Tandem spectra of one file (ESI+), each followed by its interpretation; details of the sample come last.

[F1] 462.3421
60.081:14 73.028:17 86.096:37 104.107:999[C5H14NO+] 105.110:54 132.102:305[C6H14NO2+] 133.105:16 178.108:116[C7H16NO4+] 252.144:19 462.343:317[C24H48NO7+ (precursor)]
-> The ion is C24H48NO7+. Estimated probability 0.90. RT 939 s.

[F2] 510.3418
60.081:13 73.028:17 86.096:37 104.107:999[C5H14NO+] 105.110:30 132.102:272[C6H14NO2+]
-> [M+H]+ of C28H47NO7: LDGCC 18:4, CCC=CCC=CCC=CCC=CCCCCC(=O)OCC(O)COC(OCC[N+](C)(C)C)C(=O)[O-], or an isomer much like it. Estimated probability 0.91. RT 945 s.
Candidates for C28H47NO7 [M+H]+, with the chance of each: LDGCC 18:4, CCC=CCC=CCC=CCC=CCCCCC(=O)OCC(O)COC(OCC[N+](C)(C)C)C(=O)[O-]: 0.39; something else: 0.61

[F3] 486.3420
60.081:12 73.028:16 86.096:31 104.107:999[C5H14NO+] 105.110:22 120.081:30 123.116:11 132.102:275[C6H14NO2+] 486.343:289[C26H48NO7+ (precursor)]
-> The ion is C26H48NO7+. Class: Fatty Acyls. Estimated probability 0.92. RT 947 s.

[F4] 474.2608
67.054:145[C5H7+] 69.070:66[C5H9+] 71.073:63 79.054:148[C6H7+] 81.070:260[C6H9+] 86.096:999[C5H12N+] 91.054:203[C7H7+] 93.070:273[C7H9+] 95.085:289[C7H11+] 105.070:152[C8H9+] 107.085:185[C8H11+] 109.101:141[C8H13+] 119.085:240[C9H11+] 121.065:67[C8H9O+] 121.101:200[C9H13+] 125.000:370[C2H6O4P+] 133.101:186[C10H13+] 135.117:97[C10H15+] 145.101:76[C11H13+] 147.116:99[C11H15+] 149.133:73[C11H17+] 159.116:63[C12H15+] 161.133:187[C12H17+] 163.015:559[C5H8O4P+] 181.026:185[C5H10O5P+] 184.073:195[C5H15NO4P+] 333.242:417[C21H33O3+] 415.225:290[C21H36O6P+ loss of C2H5NO]
-> The ion is best explained as C23H41NO7P+. RT 951 s.

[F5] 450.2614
67.054:154[C5H7+] 69.070:128[C5H9+] 79.054:48[C6H7+] 81.070:405[C6H9+] 83.085:122[C6H11+] 91.054:89[C7H7+] 93.070:97[C7H9+] 95.085:548[C7H11+] 97.065:60[C6H9O+] 97.101:83[C7H13+] 105.070:52[C8H9+] 107.085:99[C8H11+] 109.101:200[C8H13+] 111.080:67[C7H11O+] 119.086:107[C9H11+] 121.101:149[C9H13+] 123.080:38 123.117:127[C9H15+] 133.101:163[C10H13+] 135.117:136[C10H15+] 137.133:131[C10H17+] 147.118:88[C11H15+] 149.132:54[C11H17+] 161.132:75[C12H17+] 217.195:218[C16H25+] 235.205:139[C16H27O+] 278.247:93[C18H32NO+] 309.242:999[C19H33O3+]
-> Fragments are those of a lysophosphatidylethanolamine. Mass fits LPE 16:2, C21H40NO7P, as [M+H]+. Double-bond position and branching are not determined. RT 959 s.

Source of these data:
Source given for the study: environmental samples
Acquired on: Q Exactive
Preparation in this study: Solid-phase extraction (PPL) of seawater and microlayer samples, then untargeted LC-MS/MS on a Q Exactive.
Extract: solid-phase extraction (PPL)
Material: total organic matter
Setting: seaspray mesocosm
Study: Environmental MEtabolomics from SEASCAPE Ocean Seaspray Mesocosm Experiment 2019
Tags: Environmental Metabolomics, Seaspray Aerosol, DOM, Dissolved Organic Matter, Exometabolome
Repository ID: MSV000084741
